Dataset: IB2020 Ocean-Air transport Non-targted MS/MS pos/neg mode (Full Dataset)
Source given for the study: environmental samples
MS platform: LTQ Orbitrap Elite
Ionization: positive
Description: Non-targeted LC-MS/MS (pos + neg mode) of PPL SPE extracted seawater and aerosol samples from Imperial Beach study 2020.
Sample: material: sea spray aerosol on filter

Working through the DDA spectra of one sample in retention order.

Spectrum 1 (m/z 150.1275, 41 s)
(91.0537,241)(C7H7+) (105.9624,34)
(119.0851,363)(C9H11+) (150.1273,999)(C10H16N+ precursor)
Call: The ion is C10H16N+. Class: Benzene and substituted derivatives.

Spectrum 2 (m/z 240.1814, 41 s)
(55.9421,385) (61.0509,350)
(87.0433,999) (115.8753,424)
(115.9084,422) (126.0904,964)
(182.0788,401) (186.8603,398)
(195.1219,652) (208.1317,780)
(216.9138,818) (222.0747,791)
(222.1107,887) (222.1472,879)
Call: No confident match or formula.

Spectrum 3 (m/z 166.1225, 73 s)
(120.0803,145)(C8H10N+) (131.0484,8)
(134.0961,14)(C9H12N+) (138.0905,7)(C8H12NO+)
(142.9665,98) (148.0747,7)
(148.1116,91)(C10H14N+) (149.0587,5)
(166.1221,999)(C10H16NO+ precursor)
Call: The ion is C10H16NO+.

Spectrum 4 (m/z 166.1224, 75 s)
(120.0803,173)(C8H10N+) (131.0492,6)
(134.0958,13)(C9H12N+) (138.0912,8)(C8H12NO+)
(142.9664,73) (148.1116,71)(C10H14N+)
(166.1221,999)(C10H16NO+ precursor)
Call: The ion is C10H16NO+.

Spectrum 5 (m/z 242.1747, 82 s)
(76.0759,6) (107.0854,8)(C8H11+)
(121.1009,6) (123.1175,9)(C9H15+)
(126.0915,11)(C7H12NO+) (149.0963,6)
(150.1275,9)(C10H16N+) (168.1379,182)(C10H18NO+)
(206.1528,19)(C13H20NO+) (224.0906,7)
(224.1301,13) (224.1639,154)(C13H22NO2+)
(242.1745,999)(C13H24NO3+ precursor)
Call: Ion C13H24NO3+, likely [M+H]+ of C13H23NO3; structure open.
